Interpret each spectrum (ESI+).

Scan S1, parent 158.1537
158.1539 100 C9H20NO+ (precursor)
117.9598 3
107.0674 3
102.0914 38 C5H12NO+ (C4H8 lost)
58.9690 3
57.0702 6 C4H9+
51.0608 2
What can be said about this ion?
Likely formula C9H19NO ([M+H]+, ion C9H20NO+). (p = 0.96). It comes off at 617 s.

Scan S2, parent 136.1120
136.1120 100 C9H14N+ (precursor)
119.0606 3
112.8782 2
109.0758 3
108.0807 11 C7H10N+ (C2H4 lost)
63.0901 2
Best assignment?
The ion is C9H14N+. (p = 0.98). It comes off at 708 s.

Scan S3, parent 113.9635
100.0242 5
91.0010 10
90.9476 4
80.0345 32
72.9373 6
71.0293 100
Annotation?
No confident match or formula. It comes off at 780 s.

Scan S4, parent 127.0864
127.0866 68 C6H11N2O+ (precursor)
109.0760 11 C6H9N2+ (H2O lost)
99.0916 13 C5H11N2+ (CO lost)
85.0761 100 C4H9N2+ (C2H2O lost)
85.0397 39 C3H5N2O+ (C3H6 lost)
69.0338 18 C4H5O+ (C2H6N2 lost)
68.0497 12 C4H6N+ (C2H5NO lost)
60.0448 11 C2H6NO+ (C4H5N lost)
59.0608 45 C2H7N2+ (C4H4O lost)
58.0656 15 C3H8N+ (C3H3NO lost)
Identity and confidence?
Likely formula C6H10N2O ([M+H]+, ion C6H11N2O+). (p = 0.90). It comes off at 767 s.
Candidates for C6H10N2O [M+H]+, with the chance of each: 0.45 2,4-dimethyl-4,5-dihydro-1H-pyrimidin-6-one, CC1=NC(C)CC(=O)N1; 0.06 2-methyl-1,4,5,6-tetrahydro-1,3-diazepin-7-one, CC1=NCCCC(=O)N1; 0.49 other

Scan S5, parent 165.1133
165.1138 94 C8H13N4+ (precursor)
148.0867 66 C8H10N3+ (NH3 lost)
125.0822 25 C5H9N4+ (C3H4 lost)
125.0712 10
124.0868 100 C6H10N3+ (C2H3N lost)
123.0914 10 C7H11N2+ (CH2N2 lost)
115.9642 5
107.0604 19 C6H7N2+ (C2H6N2 lost)
83.0604 78 C4H7N2+ (C4H6N2 lost)
59.0608 12 C2H7N2+
What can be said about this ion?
The ion is C8H13N4+. (p = 1.00). It comes off at 576 s.

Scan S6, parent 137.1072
137.1071 100 C8H13N2+ (precursor)
109.0755 8 C6H9N2+ (C2H4 lost)
97.0763 3 C5H9N2+ (C3H4 lost)
96.0810 4 C6H10N+ (C2H3N lost)
57.9304 2
56.0500 3 C3H6N+ (C5H7N lost)
Which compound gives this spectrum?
The ion is C8H13N2+. (p = 0.99). It comes off at 599 s.

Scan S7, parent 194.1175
194.1172 100 C11H16NO2+ (precursor)
152.0816 4
136.0865 4
135.0913 3
135.0440 56 C8H7O2+ (C3H9N lost)
133.0858 4
130.0164 4
107.0487 3 C7H7O+ (C4H9NO lost)
89.0597 15
58.0656 16 C3H8N+
What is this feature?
The ion is C11H16NO2+. (p = 1.00). It comes off at 772 s.
Candidates for C11H16NO2 [M]+, with the chance of each: 0.29 (4-carboxyphenyl)methyl-trimethylazanium, C[N+](C)(C)Cc1ccc(C(=O)O)cc1; 0.71 other

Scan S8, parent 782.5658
782.5676 9 C42H82NNaO8P+ (precursor)
723.4921 10 C39H73NaO8P+ (C3H9N lost)
599.4999 22
577.5189 8
184.0732 100
146.9816 93 C2H5NaO4P+
95.0854 9 C7H11+
86.0964 49 C5H12N+
83.0856 7 C6H11+
69.0702 6 C5H9+
Annotation?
The ion is C42H82NNaO8P+. Class: Glycerophospholipids. (p = 0.95). It comes off at 616 s.

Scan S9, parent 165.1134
165.1137 97 C8H13N4+ (precursor)
149.0819 7 C7H9N4+ (CH4 lost)
148.0867 70 C8H10N3+ (NH3 lost)
125.0822 33 C5H9N4+ (C3H4 lost)
125.0712 11
124.0869 100 C6H10N3+ (C2H3N lost)
123.0916 11 C7H11N2+ (CH2N2 lost)
107.0604 24 C6H7N2+ (C2H6N2 lost)
83.0604 86 C4H7N2+ (C4H6N2 lost)
59.0608 5 C2H7N2+
Which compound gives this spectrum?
The ion is C8H13N4+. (p = 1.00). It comes off at 546 s.

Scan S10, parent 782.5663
782.5661 9 C42H82NNaO8P+ (precursor)
723.4929 10 C39H73NaO8P+ (C3H9N lost)
599.5008 21
577.5186 9
184.0732 8
146.9817 100 C2H5NaO4P+
95.0854 9 C7H11+
86.0964 41 C5H12N+
81.0700 7 C6H9+
57.0703 7 C4H9+
Identity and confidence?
The ion is C42H82NNaO8P+. Class: Glycerophospholipids. (p = 1.00). It comes off at 766 s.

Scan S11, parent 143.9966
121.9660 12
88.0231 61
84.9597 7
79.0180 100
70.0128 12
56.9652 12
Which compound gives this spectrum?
Unknown. It comes off at 778 s.

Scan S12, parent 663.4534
607.3911 22 C38H56O4P+ (C4H8 lost)
552.3295 5
551.3271 62 C34H48O4P+
496.2690 19
495.2661 100 C30H40O4P+
439.2017 57 C26H32O4P+
384.1425 7
383.1415 37 C22H24O4P+
327.0786 8
57.0704 9
What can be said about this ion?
Formula C42H63O4P, ion [M+H]+. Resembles Tris(2,4-di-tert-butylphenyl)phosphate (CC(C)(C)c1ccc(OP(=O)(Oc2ccc(C(C)(C)C)cc2C(C)(C)C)Oc2ccc(C(C)(C)C)cc2C(C)(C)C)c(C(C)(C)C)c1) but not peak for peak; possibly an isomer. It comes off at 718 s.

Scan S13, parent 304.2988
304.2991 100 C21H38N+ (precursor)
255.7987 3
235.7641 3
97.9677 2
83.9791 2
80.0495 22 C5H6N+
71.0860 2 C5H11+
56.9301 2
What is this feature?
The ion is C21H38N+. Class: Pyridines and derivatives. (p = 1.00). It comes off at 560 s.

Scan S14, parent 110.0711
110.0712 100 C5H8N3+ (precursor)
97.0095 2
93.0446 3 C5H5N2+ (NH3 lost)
88.0042 2
87.0040 2
83.0604 2 C4H7N2+ (HCN lost)
70.0654 2 C4H8N+ (CN2 lost)
69.0450 7 C3H5N2+ (C2H3N lost)
68.0497 1 C4H6N+ (CH2N2 lost)
Which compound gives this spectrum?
The ion is C5H8N3+. (p = 1.00). It comes off at 768 s.

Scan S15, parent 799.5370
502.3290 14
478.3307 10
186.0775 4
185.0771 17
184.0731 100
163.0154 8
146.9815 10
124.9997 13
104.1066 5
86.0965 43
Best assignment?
No confident match or formula. It comes off at 555 s.

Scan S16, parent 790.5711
731.4937 32
607.5031 19
186.0777 14
185.0768 18
184.0731 100
146.9818 78 C2H5NaO4P+
86.0964 78 C5H12N+
85.1012 22 C6H13+
71.0858 31 C5H11+
57.0703 35 C4H9+
Best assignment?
The ion is C44H82NNaO7P+. Class: Glycerophospholipids. (p = 0.90). It comes off at 572 s.

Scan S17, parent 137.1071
137.1070 100 C8H13N2+ (precursor)
109.0758 3 C6H9N2+ (C2H4 lost)
108.0802 4 C7H10N+ (CH3N lost)
91.9291 4
56.0498 2 C3H6N+ (C5H7N lost)
Best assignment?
The ion is C8H13N2+. (p = 1.00). It comes off at 634 s.
Candidates, with the chance of each: 0.30 Milameline, CON=CC1=CCCN(C)C1 as [M+H-H2O]+; 0.08 1-azabicyclo[2.2.2]octane-4-carbonitrile, N#CC12CCN(CC1)CC2 as [M+H]+; 0.04 1,2,3,4,6,7-hexahydrocinnoline, C1=C2CCNNC2=CCC1 as [M+H]+; 0.58 other

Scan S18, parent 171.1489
171.1491 100 C9H19N2O+ (precursor)
134.9388 5
100.1120 25 C6H14N+ (C3H5NO lost)
89.0710 81 C3H9N2O+ (C6H10 lost)
83.0855 7 C6H11+ (C3H8N2O lost)
72.0445 54 C3H6NO+ (C6H13N lost)
55.0549 5 C4H7+
Identity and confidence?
Likely formula C9H18N2O ([M+H]+, ion C9H19N2O+). (p = 0.92). It comes off at 591 s.

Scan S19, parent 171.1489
171.1491 100 C9H19N2O+ (precursor)
148.9774 20
148.8279 4
100.1120 31 C6H14N+ (C3H5NO lost)
89.0709 66 C3H9N2O+ (C6H10 lost)
84.0922 4
83.0854 7 C6H11+ (C3H8N2O lost)
72.0446 41 C3H6NO+ (C6H13N lost)
55.0547 4 C4H7+
Identity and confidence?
Likely formula C9H18N2O ([M+H]+, ion C9H19N2O+). (p = 0.91). It comes off at 561 s.

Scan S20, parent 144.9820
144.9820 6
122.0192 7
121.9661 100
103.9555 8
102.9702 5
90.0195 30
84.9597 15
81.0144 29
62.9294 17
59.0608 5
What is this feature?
Not annotated. It comes off at 776 s.

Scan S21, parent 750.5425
390.2788 50
387.2884 40 C25H39O3+
361.2739 100 C23H37O3+
119.0852 26 C9H11+
95.0854 44 C7H11+
93.0701 34 C7H9+
91.0542 38 C7H7+
81.0699 59 C6H9+
79.0543 35 C6H7+
67.0545 46 C5H7+
Best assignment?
The ion is C43H77NO7P+. Class: Glycerophospholipids. (p = 0.96). It comes off at 542 s.

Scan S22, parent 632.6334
282.2783 13 C18H36NO+
265.2730 9
264.2681 100 C18H34N+
252.2684 12 C17H34N+
What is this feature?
[M+H-H2O]+ of Cer 18:1;O2/24:0, C42H83NO3 (rule-based lipid annotation). Double-bond positions are not determined. It comes off at 743 s.

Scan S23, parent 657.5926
639.5786 12 C42H75N2O2+ (H2O lost)
571.2910 7
401.3523 22 C26H45N2O+
384.3280 50 C26H42NO+
375.3369 26 C24H43N2O+
359.3151 6
358.3099 91 C24H40NO+
131.0853 9 C10H11+
117.0698 11 C9H9+
105.0699 100 C8H9+
Annotation?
Tentative composition C42H77N2O3+. (p = 0.65). It comes off at 657 s.

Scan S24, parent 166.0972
166.0972 53 C8H12N3O+ (precursor)
149.0711 5 C8H9N2O+ (NH3 lost)
148.0864 24 C8H10N3+ (H2O lost)
125.9720 9
125.0823 29
125.0711 12 C6H9N2O+ (C2H3N lost)
124.0868 100 C6H10N3+ (C2H2O lost)
107.0602 10 C6H7N2+ (C2H5NO lost)
102.9562 14
83.0603 29 C4H7N2+ (C4H5NO lost)
What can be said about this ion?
Likely formula C8H11N3O ([M+H]+, ion C8H12N3O+). (p = 0.87). It comes off at 604 s.
Candidates for C8H11N3O [M+H]+, with the chance of each: 0.09 N-(2,5-dimethylpyrimidin-4-yl)acetamide, CC(=O)Nc1nc(C)ncc1C (in silico); 0.04 CC(=O)Nc1cnc(C)nc1C (in silico); 0.04 CC(=O)Nc1nc(C)cnc1C (in silico); 0.83 other

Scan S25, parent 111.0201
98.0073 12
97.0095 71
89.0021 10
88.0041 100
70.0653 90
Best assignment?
No annotation. It comes off at 754 s.

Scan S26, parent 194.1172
194.1174 100 C11H16NO2+ (precursor)
176.9720 16
170.9728 11
149.0596 4 C9H9O2+ (C2H7N lost)
146.9614 8
142.9783 7
141.9702 4
135.0439 59 C8H7O2+ (C3H9N lost)
128.9507 9
58.0656 21 C3H8N+
Which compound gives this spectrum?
The ion is C11H16NO2+. (p = 0.99). It comes off at 803 s.
Candidates, with the chance of each: 0.06 4-[2-(methylamino)propyl]benzoic acid, CNC(C)Cc1ccc(C(=O)O)cc1 as [M+H]+; 0.06 3,4-Methylenedioxy-N-methylamphetamine (MDMA), CNC(C)Cc1ccc2c(c1)OCO2 as [M+H]+; 0.05 (4-carboxyphenyl)methyl-trimethylazanium, C[N+](C)(C)Cc1ccc(C(=O)O)cc1 as [M]+; 0.83 other

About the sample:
Source: Homo sapiens
Acquired on: Q Exactive
Dose: dilution factor 0.0625
Extract: 80% ethanol
Material: serum (NIST SRM 1950)
Method: C18 Polar column, Q Exactive, LC-MS/MS
Dataset: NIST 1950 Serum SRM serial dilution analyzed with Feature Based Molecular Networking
Keywords: Benchmark
